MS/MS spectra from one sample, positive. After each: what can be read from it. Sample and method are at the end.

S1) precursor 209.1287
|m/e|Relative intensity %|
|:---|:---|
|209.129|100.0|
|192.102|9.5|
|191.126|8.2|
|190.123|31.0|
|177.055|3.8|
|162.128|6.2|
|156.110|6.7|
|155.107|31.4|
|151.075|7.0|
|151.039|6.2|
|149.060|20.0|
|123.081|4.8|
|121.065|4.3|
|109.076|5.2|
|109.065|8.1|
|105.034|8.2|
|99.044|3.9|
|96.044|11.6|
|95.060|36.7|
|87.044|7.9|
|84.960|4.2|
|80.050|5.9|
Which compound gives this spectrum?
The ion is C11H17N2O2+. (p = 0.94). It comes off at 85 s.
Peak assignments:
- 209.129 C11H17N2O2+ (precursor)
- 192.102 C11H14NO2+ loss of NH3
- 155.107 C9H15O2+ loss of C2H2N2
- 151.075 C9H11O2+ loss of C2H6N2
- 149.060 C9H9O2+ loss of C2H8N2
- 123.081 C8H11O+ loss of C3H6N2O
- 121.065 C8H9O+ loss of C3H8N2O
- 109.076 C6H9N2+
- 109.065 C7H9O+
- 105.034 C7H5O+
- 99.044 C5H7O2+
- 96.044 C5H6NO+
- 95.060 C5H7N2+
- 87.044 C4H7O2+
- 80.050 C5H6N+

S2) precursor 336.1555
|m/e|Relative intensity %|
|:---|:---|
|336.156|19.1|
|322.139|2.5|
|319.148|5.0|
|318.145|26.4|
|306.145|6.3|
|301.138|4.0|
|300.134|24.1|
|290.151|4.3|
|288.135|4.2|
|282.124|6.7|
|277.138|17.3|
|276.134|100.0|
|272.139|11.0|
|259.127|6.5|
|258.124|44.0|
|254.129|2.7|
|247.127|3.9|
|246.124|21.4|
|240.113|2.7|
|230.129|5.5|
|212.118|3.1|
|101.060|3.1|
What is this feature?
Likely formula C16H21N3O5 ([M+H]+, ion C16H22N3O5+). (p = 0.95). It comes off at 87 s.
Peak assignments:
- 336.156 C16H22N3O5+ (precursor)
- 318.145 C16H20N3O4+ loss of H2O
- 306.145 C15H20N3O4+ loss of CH2O
- 300.134 C16H18N3O3+ loss of 2 H2O
- 290.151 C15H20N3O3+ loss of CH2O2
- 288.135 C15H18N3O3+ loss of CH4O2
- 282.124 C16H16N3O2+ loss of 3 H2O
- 276.134 C14H18N3O3+ loss of C2H4O2
- 272.139 C15H18N3O2+ loss of CH2O2 + H2O
- 258.124 C14H16N3O2+ loss of C2H6O3
- 246.124 C13H16N3O2+ loss of C3H6O3
- 230.129 C13H16N3O+

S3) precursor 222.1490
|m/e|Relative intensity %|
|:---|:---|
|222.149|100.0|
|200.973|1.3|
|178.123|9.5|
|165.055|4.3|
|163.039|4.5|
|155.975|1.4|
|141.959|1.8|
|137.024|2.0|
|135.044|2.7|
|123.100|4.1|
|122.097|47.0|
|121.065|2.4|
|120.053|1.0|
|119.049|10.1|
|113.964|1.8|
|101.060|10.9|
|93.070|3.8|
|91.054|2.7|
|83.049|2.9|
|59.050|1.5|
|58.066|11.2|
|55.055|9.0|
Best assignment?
The ion is C13H20NO2+. (p = 0.93). It comes off at 90 s.
Peak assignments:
- 222.149 C13H20NO2+ (precursor)
- 178.123 C11H16NO+ loss of C2H4O
- 135.044 C8H7O2+ loss of C5H13N
- 122.097 C8H12N+
- 121.065 C8H9O+
- 119.049 C8H7O+
- 101.060 C5H9O2+
- 93.070 C7H9+
- 91.054 C7H7+
- 83.049 C5H7O+
- 58.066 C3H8N+
- 55.055 C4H7+

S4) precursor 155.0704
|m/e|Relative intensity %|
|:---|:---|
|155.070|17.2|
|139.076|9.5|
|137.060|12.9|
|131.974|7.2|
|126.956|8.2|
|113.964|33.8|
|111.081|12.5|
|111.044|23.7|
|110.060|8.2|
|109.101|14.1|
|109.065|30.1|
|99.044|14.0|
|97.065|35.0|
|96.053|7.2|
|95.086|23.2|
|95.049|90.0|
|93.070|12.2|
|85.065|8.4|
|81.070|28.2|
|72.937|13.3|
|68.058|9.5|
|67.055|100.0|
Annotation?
The ion is C8H11O3+. May be an in-source fragment. (p = 1.00). It comes off at 90 s.
Peak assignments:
- 155.070 C8H11O3+ (precursor)
- 137.060 C8H9O2+ loss of H2O
- 111.081 C7H11O+ loss of CO2
- 111.044 C6H7O2+ loss of C2H4O
- 109.065 C7H9O+ loss of CH2O2
- 99.044 C5H7O2+ loss of C3H4O
- 97.065 C6H9O+ loss of C2H2O2
- 95.049 C6H7O+ loss of C2H4O2
- 93.070 C7H9+ loss of CH2O3
- 85.065 C5H9O+ loss of C3H2O2
- 81.070 C6H9+ loss of C2H2O3
- 67.055 C5H7+ loss of C3H4O3

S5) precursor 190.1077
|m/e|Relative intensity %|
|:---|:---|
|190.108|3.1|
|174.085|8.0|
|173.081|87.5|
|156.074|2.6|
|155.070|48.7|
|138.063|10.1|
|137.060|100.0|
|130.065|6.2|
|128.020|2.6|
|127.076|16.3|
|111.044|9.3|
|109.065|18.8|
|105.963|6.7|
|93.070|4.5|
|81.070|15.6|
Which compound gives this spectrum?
The ion is C8H16NO4+. (p = 1.00). It comes off at 91 s.
Peak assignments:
- 190.108 C8H16NO4+ (precursor)
- 173.081 C8H13O4+ loss of NH3
- 155.070 C8H11O3+ loss of H2O + NH3
- 137.060 C8H9O2+ loss of 2 H2O + NH3
- 127.076 C7H11O2+ loss of CH5NO2
- 111.044 C6H7O2+ loss of C2H9NO2
- 109.065 C7H9O+ loss of CH7NO3
- 93.070 C7H9+ loss of CH7NO4
- 81.070 C6H9+

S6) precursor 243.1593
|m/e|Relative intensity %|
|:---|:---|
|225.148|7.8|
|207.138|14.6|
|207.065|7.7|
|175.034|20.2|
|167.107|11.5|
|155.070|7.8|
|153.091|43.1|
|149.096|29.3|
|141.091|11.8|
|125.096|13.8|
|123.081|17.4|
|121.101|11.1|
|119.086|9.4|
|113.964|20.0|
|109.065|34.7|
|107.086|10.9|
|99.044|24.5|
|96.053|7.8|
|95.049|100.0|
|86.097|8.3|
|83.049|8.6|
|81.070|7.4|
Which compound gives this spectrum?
Likely formula C13H22O4 ([M+H]+, ion C13H23O4+). (p = 0.88). It comes off at 91 s.
Peak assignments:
- 225.148 C13H21O3+ loss of H2O
- 207.138 C13H19O2+ loss of 2 H2O
- 167.107 C10H15O2+ loss of C3H8O2
- 155.070 C8H11O3+ loss of C5H12O
- 153.091 C9H13O2+ loss of C4H10O2
- 149.096 C10H13O+ loss of C3H10O3
- 141.091 C8H13O2+
- 125.096 C8H13O+
- 123.081 C8H11O+
- 121.101 C9H13+
- 119.086 C9H11+
- 109.065 C7H9O+
- 107.086 C8H11+
- 99.044 C5H7O2+
- 95.049 C6H7O+
- 83.049 C5H7O+
- 81.070 C6H9+

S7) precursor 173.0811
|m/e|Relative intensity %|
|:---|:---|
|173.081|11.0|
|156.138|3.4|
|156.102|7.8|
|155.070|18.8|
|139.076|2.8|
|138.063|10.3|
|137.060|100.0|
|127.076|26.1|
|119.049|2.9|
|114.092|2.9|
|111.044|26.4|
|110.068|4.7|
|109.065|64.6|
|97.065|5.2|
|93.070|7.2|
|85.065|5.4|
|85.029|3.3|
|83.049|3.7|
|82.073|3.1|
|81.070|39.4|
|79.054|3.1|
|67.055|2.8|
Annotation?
The ion is C8H13O4+. (p = 1.00). It comes off at 92 s.
Peak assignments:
- 173.081 C8H13O4+ (precursor)
- 155.070 C8H11O3+ loss of H2O
- 137.060 C8H9O2+ loss of 2 H2O
- 127.076 C7H11O2+ loss of CH2O2
- 111.044 C6H7O2+ loss of C2H6O2
- 109.065 C7H9O+ loss of CH2O2 + H2O
- 97.065 C6H9O+ loss of C2H4O3
- 93.070 C7H9+ loss of CH4O4
- 85.065 C5H9O+ loss of C3H4O3
- 81.070 C6H9+ loss of C2H4O4

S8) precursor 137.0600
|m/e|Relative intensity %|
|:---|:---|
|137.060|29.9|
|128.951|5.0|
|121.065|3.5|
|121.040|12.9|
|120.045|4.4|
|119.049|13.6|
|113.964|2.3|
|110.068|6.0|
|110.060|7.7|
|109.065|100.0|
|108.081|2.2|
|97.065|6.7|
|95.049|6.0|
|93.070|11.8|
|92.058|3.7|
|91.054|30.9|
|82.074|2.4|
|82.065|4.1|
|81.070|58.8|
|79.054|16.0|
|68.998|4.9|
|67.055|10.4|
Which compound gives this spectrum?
The ion is C8H9O2+. (p = 1.00). It comes off at 93 s.
Peak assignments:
- 137.060 C8H9O2+ (precursor)
- 119.049 C8H7O+ loss of H2O
- 109.065 C7H9O+ loss of CO
- 95.049 C6H7O+ loss of C2H2O
- 93.070 C7H9+ loss of CO2
- 91.054 C7H7+ loss of CH2O2
- 81.070 C6H9+ loss of C2O2
- 79.054 C6H7+ loss of C2H2O2
- 68.998 C3HO2+ loss of C5H8
- 67.055 C5H7+ loss of C3H2O2

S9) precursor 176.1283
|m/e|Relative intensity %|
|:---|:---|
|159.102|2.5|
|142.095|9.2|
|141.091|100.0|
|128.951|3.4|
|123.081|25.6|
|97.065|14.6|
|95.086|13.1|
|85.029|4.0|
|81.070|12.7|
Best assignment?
Likely formula C8H14O3 ([M+NH4]+, ion C8H18NO3+). (p = 0.92). It comes off at 93 s.
Peak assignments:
- 141.091 C8H13O2+ loss of H2O + NH3
- 123.081 C8H11O+ loss of 2 H2O + NH3
- 97.065 C6H9O+ loss of C2H9NO2
- 95.086 C7H11+ loss of CH7NO3
- 81.070 C6H9+ loss of C2H9NO3

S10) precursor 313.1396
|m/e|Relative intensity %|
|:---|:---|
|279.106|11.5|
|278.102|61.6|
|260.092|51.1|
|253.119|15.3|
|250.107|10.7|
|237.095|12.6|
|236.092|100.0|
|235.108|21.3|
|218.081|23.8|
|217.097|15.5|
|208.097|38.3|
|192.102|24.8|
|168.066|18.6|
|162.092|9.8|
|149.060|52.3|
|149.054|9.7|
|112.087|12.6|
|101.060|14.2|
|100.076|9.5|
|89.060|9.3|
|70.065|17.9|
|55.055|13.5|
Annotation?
Likely formula C14H20N2O6 ([M+H]+, ion C14H21N2O6+). (p = 0.80). It comes off at 97 s.
Peak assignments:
- 278.102 C14H16NO5+ loss of H2O + NH3
- 260.092 C14H14NO4+ loss of 2 H2O + NH3
- 253.119 C12H17N2O4+ loss of C2H4O2
- 250.107 C13H16NO4+ loss of CH5NO2
- 236.092 C12H14NO4+ loss of C2H7NO2
- 235.108 C12H15N2O3+ loss of C2H6O3
- 218.081 C12H12NO3+ loss of C2H9NO3
- 217.097 C12H13N2O2+ loss of C2H8O4
- 208.097 C11H14NO3+
- 192.102 C11H14NO2+
- 168.066 C8H10NO3+
- 162.092 C10H12NO+
- 149.060 C9H9O2+
- 101.060 C5H9O2+
- 100.076 C5H10NO+
- 89.060 C4H9O2+
- 70.065 C4H8N+
- 55.055 C4H7+

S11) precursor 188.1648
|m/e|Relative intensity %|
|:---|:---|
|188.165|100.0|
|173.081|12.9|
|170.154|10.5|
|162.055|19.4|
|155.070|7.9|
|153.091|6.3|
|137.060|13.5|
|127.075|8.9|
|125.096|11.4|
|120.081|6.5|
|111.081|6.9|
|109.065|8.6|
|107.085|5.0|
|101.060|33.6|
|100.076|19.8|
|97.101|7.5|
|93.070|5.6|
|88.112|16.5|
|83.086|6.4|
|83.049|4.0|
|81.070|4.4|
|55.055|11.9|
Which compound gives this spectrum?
Likely formula C10H21NO2 ([M+H]+, ion C10H22NO2+). (p = 0.96). It comes off at 99 s.
Peak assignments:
- 188.165 C10H22NO2+ (precursor)
- 170.154 C10H20NO+ loss of H2O
- 125.096 C8H13O+ loss of C2H9NO
- 111.081 C7H11O+ loss of C3H11NO
- 107.085 C8H11+ loss of C2H11NO2
- 101.060 C5H9O2+ loss of C5H13N
- 100.076 C5H10NO+ loss of C5H12O
- 97.101 C7H13+ loss of C3H9NO2
- 93.070 C7H9+ loss of C3H13NO2
- 88.112 C5H14N+
- 83.086 C6H11+
- 83.049 C5H7O+
- 81.070 C6H9+
- 55.055 C4H7+

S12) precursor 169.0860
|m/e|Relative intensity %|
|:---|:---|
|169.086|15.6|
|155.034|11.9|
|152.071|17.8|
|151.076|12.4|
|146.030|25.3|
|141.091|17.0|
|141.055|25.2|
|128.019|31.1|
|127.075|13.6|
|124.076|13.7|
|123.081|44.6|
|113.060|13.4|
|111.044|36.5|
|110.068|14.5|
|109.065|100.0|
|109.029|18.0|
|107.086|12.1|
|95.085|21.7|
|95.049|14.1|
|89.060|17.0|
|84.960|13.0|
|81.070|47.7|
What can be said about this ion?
The ion is C9H13O3+. (p = 1.00). It comes off at 105 s.
Peak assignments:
- 169.086 C9H13O3+ (precursor)
- 151.076 C9H11O2+ loss of H2O
- 141.091 C8H13O2+ loss of CO
- 141.055 C7H9O3+ loss of C2H4
- 127.075 C7H11O2+ loss of C2H2O
- 123.081 C8H11O+ loss of CH2O2
- 113.060 C6H9O2+ loss of C3H4O
- 111.044 C6H7O2+ loss of C3H6O
- 109.065 C7H9O+ loss of C2H4O2
- 109.029 C6H5O2+ loss of C3H8O
- 107.086 C8H11+ loss of CH2O3
- 95.085 C7H11+ loss of C2H2O3
- 95.049 C6H7O+ loss of C3H6O2
- 89.060 C4H9O2+ loss of C5H4O
- 81.070 C6H9+ loss of C3H4O3

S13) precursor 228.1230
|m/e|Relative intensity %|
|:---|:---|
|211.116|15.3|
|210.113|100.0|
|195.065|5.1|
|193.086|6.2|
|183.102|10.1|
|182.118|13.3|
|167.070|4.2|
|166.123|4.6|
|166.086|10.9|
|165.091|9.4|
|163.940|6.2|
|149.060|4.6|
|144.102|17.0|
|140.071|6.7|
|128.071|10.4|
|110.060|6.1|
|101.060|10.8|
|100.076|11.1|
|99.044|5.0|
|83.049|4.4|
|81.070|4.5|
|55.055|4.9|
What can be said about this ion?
Likely formula C11H17NO4 ([M+H]+, ion C11H18NO4+). (p = 0.72). It comes off at 105 s.
Peak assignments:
- 210.113 C11H16NO3+ loss of H2O
- 193.086 C11H13O3+ loss of H2O + NH3
- 183.102 C10H15O3+ loss of CH3NO
- 182.118 C10H16NO2+ loss of CH2O2
- 167.070 C9H11O3+ loss of C2H7NO
- 166.123 C10H16NO+ loss of CH2O3
- 166.086 C9H12NO2+ loss of C2H6O2
- 165.091 C10H13O2+ loss of CH5NO2
- 149.060 C9H9O2+ loss of C2H9NO2
- 144.102 C7H14NO2+ loss of C4H4O2
- 140.071 C7H10NO2+ loss of C4H8O2
- 128.071 C6H10NO2+
- 110.060 C6H8NO+
- 101.060 C5H9O2+
- 100.076 C5H10NO+
- 99.044 C5H7O2+
- 83.049 C5H7O+
- 81.070 C6H9+
- 55.055 C4H7+

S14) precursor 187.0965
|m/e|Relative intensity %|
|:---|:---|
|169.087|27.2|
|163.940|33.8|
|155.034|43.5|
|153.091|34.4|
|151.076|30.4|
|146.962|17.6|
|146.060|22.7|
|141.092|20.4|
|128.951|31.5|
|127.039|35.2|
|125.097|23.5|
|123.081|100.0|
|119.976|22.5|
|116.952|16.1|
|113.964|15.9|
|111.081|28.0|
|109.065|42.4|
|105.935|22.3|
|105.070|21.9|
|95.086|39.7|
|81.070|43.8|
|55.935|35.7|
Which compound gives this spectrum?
The ion is C9H15O4+. (p = 0.99). It comes off at 106 s.
Peak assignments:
- 169.087 C9H13O3+ loss of H2O
- 151.076 C9H11O2+ loss of 2 H2O
- 141.092 C8H13O2+ loss of CH2O2
- 127.039 C6H7O3+ loss of C3H8O
- 125.097 C8H13O+ loss of CH2O3
- 123.081 C8H11O+ loss of CH2O2 + H2O
- 111.081 C7H11O+ loss of C2H4O3
- 109.065 C7H9O+ loss of C2H6O3
- 105.070 C8H9+ loss of CH6O4
- 95.086 C7H11+ loss of C2H4O4
- 81.070 C6H9+

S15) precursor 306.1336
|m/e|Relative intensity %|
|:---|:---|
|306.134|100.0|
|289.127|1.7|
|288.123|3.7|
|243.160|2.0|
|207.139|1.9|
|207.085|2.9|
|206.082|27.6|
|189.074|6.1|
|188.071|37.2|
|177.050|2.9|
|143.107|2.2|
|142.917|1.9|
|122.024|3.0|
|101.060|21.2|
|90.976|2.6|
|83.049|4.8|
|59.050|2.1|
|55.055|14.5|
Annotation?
Tentative composition C16H20NO5+. (p = 0.74). It comes off at 108 s.
Peak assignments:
- 306.134 C16H20NO5+ (precursor)
- 288.123 C16H18NO4+ loss of H2O
- 207.139 C13H19O2+ loss of C3HNO3
- 206.082 C11H12NO3+
- 188.071 C11H10NO2+
- 143.107 C8H15O2+
- 122.024 C6H4NO2+
- 101.060 C5H9O2+
- 83.049 C5H7O+
- 59.050 C3H7O+
- 55.055 C4H7+

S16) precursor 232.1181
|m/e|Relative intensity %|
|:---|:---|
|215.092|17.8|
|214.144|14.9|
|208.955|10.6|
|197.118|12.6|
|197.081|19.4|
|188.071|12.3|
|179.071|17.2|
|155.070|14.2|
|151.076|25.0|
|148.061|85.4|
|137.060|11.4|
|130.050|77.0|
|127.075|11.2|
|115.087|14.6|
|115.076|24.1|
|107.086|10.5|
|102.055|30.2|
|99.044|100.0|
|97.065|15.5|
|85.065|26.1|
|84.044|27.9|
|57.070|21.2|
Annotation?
Likely formula C10H17NO5 ([M+H]+, ion C10H18NO5+). Class: Carboxylic acids and derivatives. (p = 0.91). It comes off at 109 s.
Possible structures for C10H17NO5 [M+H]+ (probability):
- CC(C)CC(=O)NC(CCC(=O)O)C(=O)O: 0.26
- Glu-C5:0, CCCCC(=O)NC(CCC(=O)O)C(=O)O (in silico): 0.08
- 2-(2-methylbutanoylamino)pentanedioic acid, CCC(C)C(=O)NC(CCC(=O)O)C(=O)O: 0.03
- not listed: 0.63
Peak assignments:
- 215.092 C10H15O5+ loss of NH3
- 197.081 C10H13O4+ loss of H2O + NH3
- 179.071 C10H11O3+ loss of 2 H2O + NH3
- 155.070 C8H11O3+ loss of C2H7NO2
- 151.076 C9H11O2+ loss of CH7NO3
- 148.061 C5H10NO4+ loss of C5H8O
- 137.060 C8H9O2+ loss of C2H9NO3
- 130.050 C5H8NO3+
- 127.075 C7H11O2+
- 115.076 C6H11O2+
- 107.086 C8H11+
- 102.055 C4H8NO2+
- 99.044 C5H7O2+
- 97.065 C6H9O+
- 85.065 C5H9O+
- 84.044 C4H6NO+
- 57.070 C4H9+

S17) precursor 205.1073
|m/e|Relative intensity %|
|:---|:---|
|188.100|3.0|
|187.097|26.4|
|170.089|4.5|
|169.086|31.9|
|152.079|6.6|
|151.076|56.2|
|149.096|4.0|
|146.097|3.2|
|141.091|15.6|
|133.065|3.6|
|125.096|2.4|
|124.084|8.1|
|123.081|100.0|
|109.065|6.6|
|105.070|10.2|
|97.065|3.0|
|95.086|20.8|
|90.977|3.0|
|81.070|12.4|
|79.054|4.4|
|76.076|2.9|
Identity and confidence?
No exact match. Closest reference: Hydroxysebacic acid, O=C(O)CCCCCCC(O)CC(=O)O ([M+H]+ 219.1227), shifted by -14.0157 (-CH2). So [M+H]+ of C9H16O5. The link is tentative. It comes off at 109 s.
Peak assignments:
- 187.097 C9H15O4+ loss of H2O
- 169.086 C9H13O3+ loss of 2 H2O
- 151.076 C9H11O2+ loss of 3 H2O
- 141.091 C8H13O2+ loss of CH2O2 + H2O
- 133.065 C9H9O+ loss of H8O4
- 123.081 C8H11O+ loss of CH6O4
- 109.065 C7H9O+ loss of C2H8O4
- 105.070 C8H9+
- 95.086 C7H11+
- 81.070 C6H9+
- 79.054 C6H7+

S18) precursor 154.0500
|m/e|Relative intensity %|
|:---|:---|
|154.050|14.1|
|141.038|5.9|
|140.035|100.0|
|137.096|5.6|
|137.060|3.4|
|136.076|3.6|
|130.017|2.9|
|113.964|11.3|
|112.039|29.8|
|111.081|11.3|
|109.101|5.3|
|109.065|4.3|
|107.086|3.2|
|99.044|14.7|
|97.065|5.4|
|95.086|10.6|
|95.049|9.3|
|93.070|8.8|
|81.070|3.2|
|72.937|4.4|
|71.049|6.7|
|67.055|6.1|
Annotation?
Likely formula C7H7NO3 ([M+H]+, ion C7H8NO3+). (p = 0.99). It comes off at 109 s.
Peak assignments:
- 154.050 C7H8NO3+ (precursor)
- 140.035 C6H6NO3+ loss of CH2
- 112.039 C5H6NO2+ loss of C2H2O
- 99.044 C5H7O2+ loss of C2HNO
- 95.049 C6H7O+ loss of CHNO2
- 71.049 C4H7O+ loss of C3HNO2
- 67.055 C5H7+ loss of C2HNO3

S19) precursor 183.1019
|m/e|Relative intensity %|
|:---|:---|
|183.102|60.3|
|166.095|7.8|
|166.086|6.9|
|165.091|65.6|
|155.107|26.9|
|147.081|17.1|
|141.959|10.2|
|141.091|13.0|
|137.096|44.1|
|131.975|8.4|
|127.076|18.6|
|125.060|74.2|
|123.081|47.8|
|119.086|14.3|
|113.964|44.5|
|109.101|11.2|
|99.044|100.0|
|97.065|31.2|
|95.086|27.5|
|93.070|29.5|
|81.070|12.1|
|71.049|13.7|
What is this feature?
The ion is C10H15O3+. (p = 1.00). It comes off at 110 s.
Peak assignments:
- 183.102 C10H15O3+ (precursor)
- 165.091 C10H13O2+ loss of H2O
- 155.107 C9H15O2+ loss of CO
- 147.081 C10H11O+ loss of 2 H2O
- 141.091 C8H13O2+ loss of C2H2O
- 137.096 C9H13O+ loss of CH2O2
- 127.076 C7H11O2+ loss of C3H4O
- 125.060 C7H9O2+ loss of C3H6O
- 123.081 C8H11O+ loss of C2H4O2
- 119.086 C9H11+ loss of CH2O2 + H2O
- 109.101 C8H13+ loss of C2H2O3
- 99.044 C5H7O2+ loss of C5H8O
- 97.065 C6H9O+ loss of C4H6O2
- 95.086 C7H11+ loss of C3H4O3
- 93.070 C7H9+ loss of C3H6O3
- 81.070 C6H9+
- 71.049 C4H7O+

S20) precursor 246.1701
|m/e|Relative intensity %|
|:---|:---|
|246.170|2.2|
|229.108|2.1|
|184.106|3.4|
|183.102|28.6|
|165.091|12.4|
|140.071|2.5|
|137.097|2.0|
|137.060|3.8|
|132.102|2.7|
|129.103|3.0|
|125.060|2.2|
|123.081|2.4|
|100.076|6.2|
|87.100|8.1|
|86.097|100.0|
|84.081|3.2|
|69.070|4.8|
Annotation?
The ion is C12H24NO4+. Class: Carboxylic acids and derivatives. (p = 1.00). It comes off at 111 s.
Peak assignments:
- 246.170 C12H24NO4+ (precursor)
- 183.102 C10H15O3+ loss of C2H9NO
- 165.091 C10H13O2+ loss of C2H11NO2
- 100.076 C5H10NO+
- 86.097 C5H12N+
- 69.070 C5H9+

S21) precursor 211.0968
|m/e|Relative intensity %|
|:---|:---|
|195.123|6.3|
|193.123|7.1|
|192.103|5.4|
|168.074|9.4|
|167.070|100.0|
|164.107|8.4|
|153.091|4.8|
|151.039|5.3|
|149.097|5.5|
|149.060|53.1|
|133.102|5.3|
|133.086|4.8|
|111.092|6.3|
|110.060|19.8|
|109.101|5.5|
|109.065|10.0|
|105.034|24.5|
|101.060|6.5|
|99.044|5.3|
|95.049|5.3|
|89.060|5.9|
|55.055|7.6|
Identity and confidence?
Likely formula C11H14O4 ([M+H]+, ion C11H15O4+). (p = 0.92). It comes off at 111 s.
Peak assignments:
- 167.070 C9H11O3+ loss of C2H4O
- 153.091 C9H13O2+ loss of C2H2O2
- 151.039 C8H7O3+ loss of C3H8O
- 149.097 C10H13O+ loss of CH2O3
- 149.060 C9H9O2+ loss of C2H6O2
- 133.102 C10H13+ loss of CH2O4
- 109.101 C8H13+
- 109.065 C7H9O+
- 105.034 C7H5O+
- 101.060 C5H9O2+
- 99.044 C5H7O2+
- 95.049 C6H7O+
- 89.060 C4H9O2+
- 55.055 C4H7+

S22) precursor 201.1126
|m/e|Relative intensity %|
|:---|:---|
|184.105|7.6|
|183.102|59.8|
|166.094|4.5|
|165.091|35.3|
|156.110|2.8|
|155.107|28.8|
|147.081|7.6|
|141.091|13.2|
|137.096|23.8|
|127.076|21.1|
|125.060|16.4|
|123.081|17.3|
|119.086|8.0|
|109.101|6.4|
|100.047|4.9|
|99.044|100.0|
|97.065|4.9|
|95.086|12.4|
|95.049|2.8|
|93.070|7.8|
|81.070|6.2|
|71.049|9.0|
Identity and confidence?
The ion is C10H17O4+. (p = 1.00). It comes off at 112 s.
Peak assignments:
- 183.102 C10H15O3+ loss of H2O
- 165.091 C10H13O2+ loss of 2 H2O
- 155.107 C9H15O2+ loss of CH2O2
- 147.081 C10H11O+ loss of 3 H2O
- 141.091 C8H13O2+ loss of C2H4O2
- 137.096 C9H13O+ loss of CH2O2 + H2O
- 127.076 C7H11O2+ loss of C3H6O2
- 125.060 C7H9O2+ loss of C3H8O2
- 123.081 C8H11O+ loss of C2H6O3
- 119.086 C9H11+ loss of CH6O4
- 109.101 C8H13+ loss of C2H4O4
- 99.044 C5H7O2+
- 97.065 C6H9O+
- 95.086 C7H11+
- 93.070 C7H9+
- 81.070 C6H9+
- 71.049 C4H7O+

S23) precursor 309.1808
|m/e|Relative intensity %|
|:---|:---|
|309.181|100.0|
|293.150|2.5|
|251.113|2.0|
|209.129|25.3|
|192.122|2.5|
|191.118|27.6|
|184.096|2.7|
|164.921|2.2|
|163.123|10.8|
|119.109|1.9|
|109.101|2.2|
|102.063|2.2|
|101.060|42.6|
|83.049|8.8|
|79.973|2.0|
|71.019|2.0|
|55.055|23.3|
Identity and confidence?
The ion is C16H25N2O4+. (p = 0.98). It comes off at 113 s.
Peak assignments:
- 309.181 C16H25N2O4+ (precursor)
- 293.150 C15H21N2O4+ loss of CH4
- 209.129 C11H17N2O2+
- 191.118 C11H15N2O+
- 184.096 C9H14NO3+
- 163.123 C10H15N2+
- 109.101 C8H13+
- 101.060 C5H9O2+
- 83.049 C5H7O+
- 55.055 C4H7+

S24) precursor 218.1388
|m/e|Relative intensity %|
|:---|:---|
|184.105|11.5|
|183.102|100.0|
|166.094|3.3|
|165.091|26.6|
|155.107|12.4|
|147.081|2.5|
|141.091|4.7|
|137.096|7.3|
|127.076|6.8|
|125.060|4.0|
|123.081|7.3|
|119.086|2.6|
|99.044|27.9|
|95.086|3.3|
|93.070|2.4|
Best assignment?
Likely formula C10H16O4 ([M+NH4]+, ion C10H20NO4+). (p = 0.99). It comes off at 113 s.
Possible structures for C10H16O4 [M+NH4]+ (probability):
- 6,9-dioxo-decanoic acid, CC(=O)CCC(=O)CCCCC(=O)O: 0.18
- not listed: 0.82
Peak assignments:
- 183.102 C10H15O3+ loss of H2O + NH3
- 165.091 C10H13O2+ loss of 2 H2O + NH3
- 155.107 C9H15O2+ loss of CH5NO2
- 141.091 C8H13O2+ loss of C2H7NO2
- 137.096 C9H13O+ loss of CH7NO3
- 127.076 C7H11O2+ loss of C3H9NO2
- 125.060 C7H9O2+ loss of C3H11NO2
- 123.081 C8H11O+ loss of C2H9NO3
- 99.044 C5H7O2+

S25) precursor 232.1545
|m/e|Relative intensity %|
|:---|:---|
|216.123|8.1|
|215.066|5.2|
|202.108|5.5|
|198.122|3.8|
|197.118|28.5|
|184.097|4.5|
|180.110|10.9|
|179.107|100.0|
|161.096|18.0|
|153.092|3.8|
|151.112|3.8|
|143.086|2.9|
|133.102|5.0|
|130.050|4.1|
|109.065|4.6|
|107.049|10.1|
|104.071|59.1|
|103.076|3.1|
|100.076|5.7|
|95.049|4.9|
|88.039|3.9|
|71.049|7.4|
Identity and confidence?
The ion is C11H22NO4+. (p = 1.00). It comes off at 114 s.
Peak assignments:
- 216.123 C10H18NO4+ loss of CH4
- 202.108 C9H16NO4+ loss of C2H6
- 197.118 C11H17O3+ loss of H2O + NH3
- 184.097 C9H14NO3+ loss of C2H8O
- 179.107 C11H15O2+ loss of 2 H2O + NH3
- 161.096 C11H13O+ loss of H9NO3
- 133.102 C10H13+ loss of CH9NO4
- 109.065 C7H9O+
- 107.049 C7H7O+
- 95.049 C6H7O+
- 71.049 C4H7O+

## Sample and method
Species: Homo sapiens
Acquired on: Q Exactive
Study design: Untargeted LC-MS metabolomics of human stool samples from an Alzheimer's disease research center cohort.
Sample metadata: material: stool
Study: U19 Stanford ADRC Samples
Accession: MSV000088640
